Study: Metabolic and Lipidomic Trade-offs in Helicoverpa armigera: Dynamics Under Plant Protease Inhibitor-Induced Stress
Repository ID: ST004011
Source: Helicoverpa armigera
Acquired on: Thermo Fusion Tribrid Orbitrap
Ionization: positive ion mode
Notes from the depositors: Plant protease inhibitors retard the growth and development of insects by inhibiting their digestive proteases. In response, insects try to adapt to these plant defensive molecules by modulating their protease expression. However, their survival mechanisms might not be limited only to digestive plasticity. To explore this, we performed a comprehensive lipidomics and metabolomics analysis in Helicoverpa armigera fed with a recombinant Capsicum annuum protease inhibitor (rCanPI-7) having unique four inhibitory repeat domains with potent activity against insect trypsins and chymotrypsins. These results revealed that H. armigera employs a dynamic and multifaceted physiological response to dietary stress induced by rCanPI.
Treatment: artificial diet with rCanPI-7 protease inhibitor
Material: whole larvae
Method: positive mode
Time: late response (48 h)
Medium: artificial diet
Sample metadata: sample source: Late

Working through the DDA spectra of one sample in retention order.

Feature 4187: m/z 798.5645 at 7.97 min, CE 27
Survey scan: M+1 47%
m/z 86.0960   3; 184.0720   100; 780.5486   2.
[M+H]+ of PC 36:4;O, C44H80NO9P. (p = 0.98).
Fragment ions: 184.0720 = C5H15NO4P+

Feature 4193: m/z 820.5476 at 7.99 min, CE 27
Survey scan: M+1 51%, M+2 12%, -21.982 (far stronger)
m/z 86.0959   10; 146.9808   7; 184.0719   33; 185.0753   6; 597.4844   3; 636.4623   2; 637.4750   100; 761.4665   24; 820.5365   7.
[M+Na]+ of PC 36:4;O, C44H80NO9P. This ion alone may not settle the call. (p = 0.91).
Fragment ions: 86.0959 = C5H12N+; 146.9808 = C2H5NaO4P+; 761.4665 = C41H71NaO9P+ loss of C3H9N; 820.5365 = precursor

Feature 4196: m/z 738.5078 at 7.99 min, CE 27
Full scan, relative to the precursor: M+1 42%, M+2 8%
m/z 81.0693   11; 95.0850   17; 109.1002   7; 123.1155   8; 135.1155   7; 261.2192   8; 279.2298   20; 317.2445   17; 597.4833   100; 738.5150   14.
Lipid: PE 36:5 (C41H72NO8P, [M+H]+). Sum composition; the individual chains are not resolved.
Fragment ions: 81.0693 = C6H9+; 95.0850 = C7H11+; 109.1002 = C8H13+; 123.1155 = C9H15+; 135.1155 = C10H15+; 261.2192 = C18H29O+; 279.2298 = C18H31O2+; 317.2445 = C21H33O2+; 597.4833 = C39H65O4+ loss of C2H8NO4P

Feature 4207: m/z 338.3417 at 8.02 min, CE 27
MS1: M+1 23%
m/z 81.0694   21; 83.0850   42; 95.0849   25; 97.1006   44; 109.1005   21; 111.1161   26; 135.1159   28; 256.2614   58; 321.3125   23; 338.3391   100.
Composition C22H44NO+; not identified further. May be an in-source fragment. (p = 1.00).
Fragment ions: 81.0694 = C6H9+; 83.0850 = C6H11+; 95.0849 = C7H11+; 97.1006 = C7H13+; 109.1005 = C8H13+; 111.1161 = C8H15+; 135.1159 = C10H15+; 256.2614 = C16H34NO+ loss of C6H10; 321.3125 = C22H41O+ loss of NH3; 338.3391 = precursor

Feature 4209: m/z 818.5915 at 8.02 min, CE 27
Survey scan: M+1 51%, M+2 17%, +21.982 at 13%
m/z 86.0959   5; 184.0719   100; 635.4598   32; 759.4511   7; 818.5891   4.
[M+H]+ of PC 36:2;O2, C44H84NO10P. (p = 0.90).
Fragment ions: 86.0959 = C5H12N+; 184.0719 = C5H15NO4P+; 635.4598 = C34H68O8P+ loss of C10H17NO2; 818.5891 = precursor

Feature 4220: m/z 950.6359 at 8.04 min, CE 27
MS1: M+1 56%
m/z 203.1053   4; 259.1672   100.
Unknown.

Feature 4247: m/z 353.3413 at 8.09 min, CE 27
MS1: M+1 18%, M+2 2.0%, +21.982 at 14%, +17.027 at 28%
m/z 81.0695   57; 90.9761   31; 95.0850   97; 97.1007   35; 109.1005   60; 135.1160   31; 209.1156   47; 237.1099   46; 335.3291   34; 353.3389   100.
Likely formula C23H44O2 ([M+H]+, ion C23H45O2+). (p = 0.77).
Ranked candidates for C23H44O2 [M+H]+: tricosane-2,21-dione, CCC(=O)CCCCCCCCCCCCCCCCCCC(C)=O (11%); not listed (89%)
Fragment ions: 81.0695 = C6H9+; 95.0850 = C7H11+; 97.1007 = C7H13+; 109.1005 = C8H13+; 135.1160 = C10H15+; 335.3291 = C23H43O+ loss of H2O; 353.3389 = precursor

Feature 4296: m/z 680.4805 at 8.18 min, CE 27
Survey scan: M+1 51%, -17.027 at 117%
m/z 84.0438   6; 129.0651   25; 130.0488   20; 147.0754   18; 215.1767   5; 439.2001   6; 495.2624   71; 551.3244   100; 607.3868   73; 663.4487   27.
Composition C42H67NO4P+; not identified further. This ion alone may not settle the call. (p = 0.97).
Fragment ions: 439.2001 = C26H32O4P+; 495.2624 = C30H40O4P+ loss of C12H27N; 551.3244 = C34H48O4P+ loss of C8H19N; 607.3868 = C38H56O4P+ loss of C4H11N; 663.4487 = C42H64O4P+ loss of NH3

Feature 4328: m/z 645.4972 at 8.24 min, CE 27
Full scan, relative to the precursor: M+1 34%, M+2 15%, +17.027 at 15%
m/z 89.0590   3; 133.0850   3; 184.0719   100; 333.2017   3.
Level 3: SM 30:2;O2 | C35H69N2O6P | [M+H]+.
Fragment ions: 184.0719 = C5H15NO4P+

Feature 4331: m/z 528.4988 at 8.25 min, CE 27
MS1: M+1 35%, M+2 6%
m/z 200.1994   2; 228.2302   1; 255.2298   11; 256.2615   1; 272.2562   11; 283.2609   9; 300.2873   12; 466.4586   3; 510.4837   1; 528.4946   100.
Tentative composition C32H66NO4+. (p = 0.53).
Fragment ions: 200.1994 = C12H26NO+; 228.2302 = C14H30NO+; 255.2298 = C16H31O2+; 256.2615 = C16H34NO+; 272.2562 = C16H34NO2+; 283.2609 = C18H35O2+; 300.2873 = C18H38NO2+; 466.4586 = C30H60NO2+ loss of C2H6O2; 510.4837 = C32H64NO3+ loss of H2O; 528.4946 = precursor

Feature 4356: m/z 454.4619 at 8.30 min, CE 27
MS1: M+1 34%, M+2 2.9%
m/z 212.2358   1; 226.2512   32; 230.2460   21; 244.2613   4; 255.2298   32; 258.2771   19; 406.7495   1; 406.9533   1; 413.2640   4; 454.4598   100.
Tentative composition C29H60NO2+. (p = 0.76).
Fragment ions: 226.2512 = C15H32N+; 230.2460 = C14H32NO+; 244.2613 = C15H34NO+; 255.2298 = C16H31O2+ loss of C13H29N; 258.2771 = C16H36NO+ loss of C13H24O; 454.4598 = precursor

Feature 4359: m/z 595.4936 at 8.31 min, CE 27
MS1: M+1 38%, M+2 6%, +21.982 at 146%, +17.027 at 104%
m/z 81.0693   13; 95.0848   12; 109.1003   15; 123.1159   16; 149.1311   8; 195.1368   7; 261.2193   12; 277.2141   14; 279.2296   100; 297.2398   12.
Tentative composition C36H67O6+. (p = 0.76).
Fragment ions: 81.0693 = C6H9+; 95.0848 = C7H11+; 109.1003 = C8H13+; 123.1159 = C9H15+; 149.1311 = C11H17+; 195.1368 = C12H19O2+; 261.2193 = C18H29O+; 277.2141 = C18H29O2+; 279.2296 = C18H31O2+; 297.2398 = C18H33O3+

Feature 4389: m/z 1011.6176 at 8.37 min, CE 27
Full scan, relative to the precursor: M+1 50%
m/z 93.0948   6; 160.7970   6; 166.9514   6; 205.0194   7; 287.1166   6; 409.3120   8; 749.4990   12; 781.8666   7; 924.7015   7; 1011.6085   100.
No annotation.

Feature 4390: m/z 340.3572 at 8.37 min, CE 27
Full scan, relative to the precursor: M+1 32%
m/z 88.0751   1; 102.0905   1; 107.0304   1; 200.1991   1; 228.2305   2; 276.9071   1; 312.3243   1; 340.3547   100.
Composition C22H46NO+; not identified further. (p = 0.98).
Ranked candidates for C22H45NO [M+H]+: N-octyltetradecanamide, CCCCCCCCCCCCCC(=O)NCCCCCCCC (38%); N-decyldodecanamide, CCCCCCCCCCCC(=O)NCCCCCCCCCC (6%); not listed (56%)
Fragment ions: 88.0751 = C4H10NO+; 102.0905 = C5H12NO+; 200.1991 = C12H26NO+ loss of C10H20; 228.2305 = C14H30NO+ loss of C8H16; 312.3243 = C20H42NO+ loss of C2H4; 340.3547 = precursor

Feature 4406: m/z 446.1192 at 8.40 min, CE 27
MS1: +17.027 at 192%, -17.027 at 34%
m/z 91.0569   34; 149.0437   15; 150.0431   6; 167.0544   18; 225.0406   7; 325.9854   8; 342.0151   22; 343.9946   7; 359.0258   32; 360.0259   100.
No annotation.

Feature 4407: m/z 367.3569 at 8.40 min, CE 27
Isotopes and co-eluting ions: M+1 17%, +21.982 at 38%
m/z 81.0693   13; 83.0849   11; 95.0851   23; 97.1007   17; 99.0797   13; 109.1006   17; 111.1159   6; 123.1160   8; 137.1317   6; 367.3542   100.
Composition C24H47O2+; not identified further. (p = 1.00).
Fragment ions: 81.0693 = C6H9+; 83.0849 = C6H11+; 95.0851 = C7H11+; 97.1007 = C7H13+; 99.0797 = C6H11O+; 109.1006 = C8H13+; 111.1159 = C8H15+; 123.1160 = C9H15+; 137.1317 = C10H17+; 367.3542 = precursor

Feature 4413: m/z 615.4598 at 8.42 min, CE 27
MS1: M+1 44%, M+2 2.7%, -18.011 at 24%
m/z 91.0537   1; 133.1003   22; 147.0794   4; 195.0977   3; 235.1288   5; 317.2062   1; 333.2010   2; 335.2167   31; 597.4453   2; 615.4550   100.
Likely formula C36H64O6 ([M+Na]+, ion C36H64NaO6+). Likely class: Fatty Acyls. (p = 0.94).
Ranked candidates for C36H64O6 [M+Na]+: CCCCCCCCC=CCCCCCCC(OC(=O)CCCCCCCC=CCCCCCCCC(=O)O)C(=O)O (7%); 12-(12-hydroxy-2-oxooctadec-9-enoyl)oxyoctadec-9-enoic acid, CCCCCCC(O)CC=CCCCCCCC(=O)C(=O)OC(CC=CCCCCCCCC(=O)O)CCCCCC (4%); not listed (89%)
Fragment ions: 91.0537 = C7H7+; 133.1003 = C10H13+; 147.0794 = C10H11O+; 195.0977 = C9H16NaO3+; 235.1288 = C12H20NaO3+; 317.2062 = C18H30NaO3+; 333.2010 = C18H30NaO4+; 335.2167 = C18H32NaO4+; 597.4453 = C36H62NaO5+ loss of H2O; 615.4550 = precursor

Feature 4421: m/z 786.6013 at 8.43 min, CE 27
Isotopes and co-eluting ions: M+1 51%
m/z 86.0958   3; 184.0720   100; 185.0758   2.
Lipid: PC 36:2 (C44H84NO8P, [M+H]+). Sum composition; the individual chains are not resolved.
Fragment ions: 184.0720 = C5H15NO4P+

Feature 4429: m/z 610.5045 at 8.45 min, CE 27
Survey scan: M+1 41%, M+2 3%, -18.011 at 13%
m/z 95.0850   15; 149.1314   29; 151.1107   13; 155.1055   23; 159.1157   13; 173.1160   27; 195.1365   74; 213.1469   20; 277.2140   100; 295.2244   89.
Likely formula C36H64O6 ([M+NH4]+, ion C36H68NO6+). (p = 0.76).
Fragment ions: 95.0850 = C7H11+; 149.1314 = C11H17+; 151.1107 = C10H15O+; 155.1055 = C9H15O2+; 159.1157 = C12H15+; 173.1160 = C9H17O3+; 195.1365 = C12H19O2+; 213.1469 = C12H21O3+; 277.2140 = C18H29O2+; 295.2244 = C18H31O3+

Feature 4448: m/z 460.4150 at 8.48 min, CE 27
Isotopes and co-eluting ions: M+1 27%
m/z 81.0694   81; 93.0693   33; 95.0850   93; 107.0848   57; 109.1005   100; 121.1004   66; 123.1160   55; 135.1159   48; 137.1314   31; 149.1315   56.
Likely formula C30H50O2 ([M+NH4]+, ion C30H54NO2+). (p = 0.94).
Ranked candidates for C30H50O2 [M+NH4]+: diepoxysqualene, CC(=CCCC=C(C)CCC=C(C)CCC1OC1(C)C)CCC=C(C)CCC1OC1(C)C (20%); CC(=CCCC=C(C)CCC1OC1(C)C)CCC=C(C)CCC=C(C)CCC1OC1(C)C (3%); not listed (77%)
Fragment ions: 81.0694 = C6H9+; 93.0693 = C7H9+; 95.0850 = C7H11+; 107.0848 = C8H11+; 109.1005 = C8H13+; 121.1004 = C9H13+; 123.1160 = C9H15+; 135.1159 = C10H15+; 137.1314 = C10H17+; 149.1315 = C11H17+

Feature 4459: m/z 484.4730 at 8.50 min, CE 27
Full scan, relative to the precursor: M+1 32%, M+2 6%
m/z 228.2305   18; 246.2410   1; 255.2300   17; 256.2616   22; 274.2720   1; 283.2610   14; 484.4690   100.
Tentative composition C30H62NO3+. (p = 0.75).
Fragment ions: 228.2305 = C14H30NO+; 255.2300 = C16H31O2+; 256.2616 = C16H34NO+; 283.2610 = C18H35O2+; 484.4690 = precursor

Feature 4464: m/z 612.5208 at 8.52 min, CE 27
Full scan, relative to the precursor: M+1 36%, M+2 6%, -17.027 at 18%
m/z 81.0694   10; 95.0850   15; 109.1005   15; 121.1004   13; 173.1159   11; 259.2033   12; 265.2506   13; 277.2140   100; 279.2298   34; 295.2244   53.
Likely formula C36H66O6 ([M+NH4]+, ion C36H70NO6+). (p = 0.88).
Fragment ions: 81.0694 = C6H9+; 95.0850 = C7H11+; 109.1005 = C8H13+; 121.1004 = C9H13+; 173.1159 = C9H17O3+; 259.2033 = C18H27O+; 265.2506 = C18H33O+; 277.2140 = C18H29O2+; 279.2298 = C18H31O2+; 295.2244 = C18H31O3+

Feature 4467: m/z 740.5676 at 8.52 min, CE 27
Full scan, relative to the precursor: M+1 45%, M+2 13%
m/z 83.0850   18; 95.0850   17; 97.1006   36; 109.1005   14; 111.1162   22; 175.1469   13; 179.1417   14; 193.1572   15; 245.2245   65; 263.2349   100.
Level 4: C42H78NO9+.
Fragment ions: 83.0850 = C6H11+; 95.0850 = C7H11+; 97.1006 = C7H13+; 109.1005 = C8H13+; 111.1162 = C8H15+; 175.1469 = C13H19+; 179.1417 = C12H19O+; 193.1572 = C13H21O+; 245.2245 = C18H29+; 263.2349 = C18H31O+

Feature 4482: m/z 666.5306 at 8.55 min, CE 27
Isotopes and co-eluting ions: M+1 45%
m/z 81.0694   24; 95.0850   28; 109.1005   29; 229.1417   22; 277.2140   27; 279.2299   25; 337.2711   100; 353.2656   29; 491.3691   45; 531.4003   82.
Tentative composition C39H72NO7+. (p = 0.65).
Fragment ions: 81.0694 = C6H9+; 95.0850 = C7H11+; 109.1005 = C8H13+; 229.1417 = C12H21O4+; 277.2140 = C18H29O2+; 279.2299 = C18H31O2+; 337.2711 = C21H37O3+; 353.2656 = C21H37O4+; 491.3691 = C30H51O5+ loss of C9H21NO2

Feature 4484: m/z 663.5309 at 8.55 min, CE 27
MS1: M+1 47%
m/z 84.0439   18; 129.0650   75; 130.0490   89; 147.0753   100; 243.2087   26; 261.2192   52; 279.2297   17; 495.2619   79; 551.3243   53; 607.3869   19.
Likely formula C39H70N2O6 ([M+H]+, ion C39H71N2O6+). (p = 0.91).
Ranked candidates for C39H70N2O6 [M+H]+: CCCCCC=CCC=CC(CCCCCCC(=O)NC(CCC(N)=O)C(=O)O)OC(=O)CCCCCCCCCCCCCCC (in silico) (19%); not listed (81%)
Fragment ions: 84.0439 = C4H6NO+; 129.0650 = C5H9N2O2+; 130.0490 = C5H8NO3+; 147.0753 = C5H11N2O3+; 243.2087 = C18H27+; 261.2192 = C18H29O+; 279.2297 = C18H31O2+

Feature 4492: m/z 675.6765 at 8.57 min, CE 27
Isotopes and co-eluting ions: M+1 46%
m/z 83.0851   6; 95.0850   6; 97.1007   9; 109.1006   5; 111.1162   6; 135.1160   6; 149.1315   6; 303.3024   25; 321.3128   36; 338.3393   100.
Composition C44H87N2O2+; not identified further. (p = 0.98).
Fragment ions: 83.0851 = C6H11+; 95.0850 = C7H11+; 97.1007 = C7H13+; 109.1006 = C8H13+; 111.1162 = C8H15+; 135.1160 = C10H15+; 149.1315 = C11H17+; 303.3024 = C22H39+; 321.3128 = C22H41O+; 338.3393 = C22H44NO+

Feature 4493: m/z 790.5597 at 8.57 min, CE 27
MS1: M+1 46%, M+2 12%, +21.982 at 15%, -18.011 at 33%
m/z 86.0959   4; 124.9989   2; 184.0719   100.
Likely formula C42H80NO10P ([M+H]+, ion C42H81NO10P+). Likely class: Glycerophospholipids. (p = 0.94).
Fragment ions: 184.0719 = C5H15NO4P+

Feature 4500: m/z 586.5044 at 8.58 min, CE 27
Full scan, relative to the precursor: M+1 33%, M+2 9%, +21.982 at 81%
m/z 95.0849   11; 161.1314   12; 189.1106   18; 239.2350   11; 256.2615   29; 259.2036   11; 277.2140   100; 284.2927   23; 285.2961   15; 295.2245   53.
Composition C34H68NO6+; not identified further. (p = 0.98).
Fragment ions: 95.0849 = C7H11+; 161.1314 = C12H17+; 189.1106 = C9H17O4+; 239.2350 = C16H31O+; 256.2615 = C16H34NO+; 259.2036 = C18H27O+; 277.2140 = C18H29O2+; 284.2927 = C18H38NO+; 295.2245 = C18H31O3+

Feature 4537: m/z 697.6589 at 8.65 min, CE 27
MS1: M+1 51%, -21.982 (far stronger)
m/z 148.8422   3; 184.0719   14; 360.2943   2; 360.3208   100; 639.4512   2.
Composition C44H86N2NaO2+; not identified further. (p = 0.91).
Fragment ions: 360.3208 = C22H43NNaO+

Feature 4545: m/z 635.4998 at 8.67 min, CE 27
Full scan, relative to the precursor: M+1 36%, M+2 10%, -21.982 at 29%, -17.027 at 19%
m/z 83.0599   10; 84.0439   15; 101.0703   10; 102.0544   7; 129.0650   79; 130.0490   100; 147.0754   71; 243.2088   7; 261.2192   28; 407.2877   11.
Likely formula C37H66N2O6 ([M+H]+, ion C37H67N2O6+). (p = 0.92).
Ranked candidates for C37H66N2O6 [M+H]+: CCCCCC=CCC=CC(CCCCCCC(=O)NC(CCC(N)=O)C(=O)O)OC(=O)CCCCCCCCCCCCC (in silico) (17%); CCC=CCC=CC(CCCCCCCCCC(=O)NC(CCC(N)=O)C(=O)O)OC(=O)CCCCCCCCCCCCC (in silico) (5%); not listed (78%)
Fragment ions: 83.0599 = C4H7N2+; 84.0439 = C4H6NO+; 101.0703 = C4H9N2O+; 102.0544 = C4H8NO2+; 129.0650 = C5H9N2O2+; 130.0490 = C5H8NO3+; 147.0754 = C5H11N2O3+; 243.2088 = C18H27+; 261.2192 = C18H29O+; 407.2877 = C23H39N2O4+
